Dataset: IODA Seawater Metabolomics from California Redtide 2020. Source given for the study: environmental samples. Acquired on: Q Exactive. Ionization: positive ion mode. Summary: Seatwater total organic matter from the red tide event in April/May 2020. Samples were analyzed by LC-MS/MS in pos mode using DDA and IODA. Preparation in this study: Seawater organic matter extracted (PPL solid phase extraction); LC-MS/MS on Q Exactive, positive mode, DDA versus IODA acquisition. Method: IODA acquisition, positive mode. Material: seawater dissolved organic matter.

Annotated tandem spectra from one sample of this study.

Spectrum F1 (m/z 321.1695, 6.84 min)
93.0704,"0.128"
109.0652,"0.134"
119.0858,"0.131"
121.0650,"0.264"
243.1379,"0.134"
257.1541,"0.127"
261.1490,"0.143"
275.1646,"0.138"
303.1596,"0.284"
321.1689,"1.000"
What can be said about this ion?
Composition C18H25O5+; not identified further. Confidence 0.99.
Fragment ions: 93.0704: C7H9+; 109.0652: C7H9O+; 119.0858: C9H11+; 121.0650: C8H9O+; 243.1379: C16H19O2+ (loss of C2H6O3); 257.1541: C17H21O2+ (loss of CH2O2 + H2O); 261.1490: C16H21O3+ (loss of C2H4O2); 275.1646: C17H23O3+ (loss of CH2O2); 303.1596: C18H23O4+ (loss of H2O); 321.1689: C18H25O5+ (precursor)

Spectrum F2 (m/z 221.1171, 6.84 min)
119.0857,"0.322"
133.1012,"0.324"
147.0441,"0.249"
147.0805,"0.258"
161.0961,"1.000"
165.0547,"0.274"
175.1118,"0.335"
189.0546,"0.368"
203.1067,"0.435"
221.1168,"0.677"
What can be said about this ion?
Composition C13H17O3+; not identified further. Confidence 1.00.
Fragment ions: 119.0857: C9H11+; 147.0441: C9H7O2+ (loss of C4H10O); 147.0805: C10H11O+ (loss of C3H6O2); 161.0961: C11H13O+ (loss of C2H4O2); 165.0547: C9H9O3+ (loss of C4H8); 175.1118: C12H15O+ (loss of CH2O2); 203.1067: C13H15O2+ (loss of H2O); 221.1168: C13H17O3+ (precursor)

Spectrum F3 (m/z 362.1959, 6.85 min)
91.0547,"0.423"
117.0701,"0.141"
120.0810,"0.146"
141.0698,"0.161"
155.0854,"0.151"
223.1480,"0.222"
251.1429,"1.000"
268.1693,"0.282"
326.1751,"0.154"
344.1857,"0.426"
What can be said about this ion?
Composition C20H28NO5+; not identified further. Confidence 1.00.
Fragment ions: 91.0547: C7H7+; 117.0701: C9H9+; 120.0810: C8H10N+; 141.0698: C11H9+; 155.0854: C12H11+; 223.1480: C17H19+; 251.1429: C18H19O+; 268.1693: C18H22NO+ (loss of C2H6O4); 326.1751: C20H24NO3+ (loss of 2 H2O); 344.1857: C20H26NO4+ (loss of H2O)

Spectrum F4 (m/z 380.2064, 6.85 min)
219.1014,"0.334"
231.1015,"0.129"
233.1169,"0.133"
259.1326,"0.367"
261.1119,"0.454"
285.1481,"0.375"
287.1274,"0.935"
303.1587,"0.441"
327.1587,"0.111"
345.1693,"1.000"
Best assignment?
Ion C20H30NO6+, likely [M+NH4]+ of C20H26O6; structure open. Confidence 0.99.
Fragment ions: 219.1014: C13H15O3+; 231.1015: C14H15O3+; 233.1169: C14H17O3+; 259.1326: C16H19O3+; 261.1119: C15H17O4+; 285.1481: C18H21O3+ (loss of C2H9NO3); 287.1274: C17H19O4+ (loss of C3H11NO2); 303.1587: C18H23O4+ (loss of C2H7NO2); 327.1587: C20H23O4+ (loss of 2 H2O + NH3); 345.1693: C20H25O5+ (loss of H2O + NH3)

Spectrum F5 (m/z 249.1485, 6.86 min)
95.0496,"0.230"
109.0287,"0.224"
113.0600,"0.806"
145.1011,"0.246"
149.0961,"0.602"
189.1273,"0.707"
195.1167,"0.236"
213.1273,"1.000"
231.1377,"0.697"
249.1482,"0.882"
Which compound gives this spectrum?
Ion C15H21O3+, likely [M+H]+ of C15H20O3; structure open. Confidence 0.74.
Fragment ions: 95.0496: C6H7O+; 109.0287: C6H5O2+; 113.0600: C6H9O2+; 189.1273: C13H17O+ (loss of C2H4O2); 195.1167: C15H15+ (loss of 3 H2O); 213.1273: C15H17O+ (loss of 2 H2O); 231.1377: C15H19O2+ (loss of H2O); 249.1482: C15H21O3+ (precursor)

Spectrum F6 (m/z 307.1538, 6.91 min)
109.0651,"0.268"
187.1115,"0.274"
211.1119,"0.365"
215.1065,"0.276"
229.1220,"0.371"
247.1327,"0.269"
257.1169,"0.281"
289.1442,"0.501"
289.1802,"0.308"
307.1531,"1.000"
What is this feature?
Composition C17H23O5+; not identified further. Confidence 1.00.
Fragment ions: 109.0651: C7H9O+; 187.1115: C13H15O+; 211.1119: C15H15O+ (loss of C2H8O4); 215.1065: C14H15O2+ (loss of C3H8O3); 229.1220: C15H17O2+ (loss of C2H6O3); 247.1327: C15H19O3+ (loss of C2H4O2); 257.1169: C16H17O3+ (loss of CH6O2); 289.1442: C17H21O4+ (loss of H2O); 307.1531: C17H23O5+ (precursor)
Candidates for C17H22O5 [M+H]+, with the chance of each: 0.12 Tenulin, CC1CC2OC(=O)C3(C)C2C(OC3(C)O)C2(C)C(=O)C=CC12; 0.88 not listed

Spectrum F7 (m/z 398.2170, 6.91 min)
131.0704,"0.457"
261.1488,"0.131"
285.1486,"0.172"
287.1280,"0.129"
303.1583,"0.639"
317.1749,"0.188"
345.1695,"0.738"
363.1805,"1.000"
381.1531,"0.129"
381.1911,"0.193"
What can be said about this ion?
Ion C20H32NO7+, likely [M+NH4]+ of C20H28O7; structure open. Confidence 0.95.
Fragment ions: 131.0704: C6H11O3+; 261.1488: C16H21O3+; 285.1486: C18H21O3+; 287.1280: C17H19O4+; 303.1583: C18H23O4+ (loss of C2H9NO3); 317.1749: C19H25O4+ (loss of CH7NO3); 345.1695: C20H25O5+ (loss of 2 H2O + NH3); 363.1805: C20H27O6+ (loss of H2O + NH3); 381.1911: C20H29O7+ (loss of NH3)

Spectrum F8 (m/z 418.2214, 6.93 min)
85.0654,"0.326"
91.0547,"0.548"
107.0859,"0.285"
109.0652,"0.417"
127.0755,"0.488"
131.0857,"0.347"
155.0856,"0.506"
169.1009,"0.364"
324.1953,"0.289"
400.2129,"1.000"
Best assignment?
Composition C23H32NO6+; not identified further. Confidence 0.99.
Fragment ions: 85.0654: C5H9O+; 91.0547: C7H7+; 107.0859: C8H11+; 109.0652: C7H9O+; 127.0755: C7H11O2+; 155.0856: C12H11+; 169.1009: C13H13+; 324.1953: C21H26NO2+ (loss of C2H6O4); 400.2129: C23H30NO5+ (loss of H2O)

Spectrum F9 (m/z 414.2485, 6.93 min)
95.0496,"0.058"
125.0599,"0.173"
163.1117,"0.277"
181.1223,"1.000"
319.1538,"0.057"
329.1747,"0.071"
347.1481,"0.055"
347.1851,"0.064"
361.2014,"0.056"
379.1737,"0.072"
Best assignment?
Ion C21H36NO7+, likely [M+NH4]+ of C21H32O7; structure open. Confidence 0.93.
Fragment ions: 95.0496: C6H7O+; 125.0599: C7H9O2+; 163.1117: C11H15O+; 181.1223: C11H17O2+; 319.1538: C18H23O5+ (loss of C3H13NO2); 329.1747: C20H25O4+ (loss of CH11NO3); 347.1851: C20H27O5+ (loss of CH9NO2); 361.2014: C21H29O5+ (loss of 2 H2O + NH3)

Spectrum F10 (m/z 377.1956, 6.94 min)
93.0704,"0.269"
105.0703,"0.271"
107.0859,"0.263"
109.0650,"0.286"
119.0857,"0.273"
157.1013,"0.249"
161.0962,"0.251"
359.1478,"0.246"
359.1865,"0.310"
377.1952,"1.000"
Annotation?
Composition C21H29O6+; not identified further. Confidence 1.00.
Fragment ions: 93.0704: C7H9+; 105.0703: C8H9+; 107.0859: C8H11+; 109.0650: C7H9O+; 119.0857: C9H11+; 157.1013: C12H13+; 161.0962: C11H13O+; 359.1865: C21H27O5+ (loss of H2O); 377.1952: C21H29O6+ (precursor)

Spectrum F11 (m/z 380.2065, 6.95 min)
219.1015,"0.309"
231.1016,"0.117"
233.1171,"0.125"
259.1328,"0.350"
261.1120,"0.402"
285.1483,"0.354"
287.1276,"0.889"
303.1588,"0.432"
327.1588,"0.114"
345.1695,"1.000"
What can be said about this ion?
Ion C20H30NO6+, likely [M+NH4]+ of C20H26O6; structure open. Confidence 0.99.
Fragment ions: 219.1015: C13H15O3+; 231.1016: C14H15O3+; 233.1171: C14H17O3+; 259.1328: C16H19O3+; 261.1120: C15H17O4+; 285.1483: C18H21O3+ (loss of C2H9NO3); 287.1276: C17H19O4+ (loss of C3H11NO2); 303.1588: C18H23O4+ (loss of C2H7NO2); 327.1588: C20H23O4+ (loss of 2 H2O + NH3); 345.1695: C20H25O5+ (loss of H2O + NH3)

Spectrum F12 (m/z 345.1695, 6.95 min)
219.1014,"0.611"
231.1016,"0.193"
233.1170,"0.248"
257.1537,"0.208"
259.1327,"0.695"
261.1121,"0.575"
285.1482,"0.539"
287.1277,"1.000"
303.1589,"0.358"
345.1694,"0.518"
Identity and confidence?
Composition C20H25O5+; not identified further. Confidence 1.00.
Fragment ions: 219.1014: C13H15O3+; 231.1016: C14H15O3+; 233.1170: C14H17O3+; 257.1537: C17H21O2+ (loss of C3H4O3); 259.1327: C16H19O3+ (loss of C4H6O2); 261.1121: C15H17O4+ (loss of C5H8O); 285.1482: C18H21O3+ (loss of C2H4O2); 287.1277: C17H19O4+ (loss of C3H6O); 303.1589: C18H23O4+ (loss of C2H2O); 345.1694: C20H25O5+ (precursor)
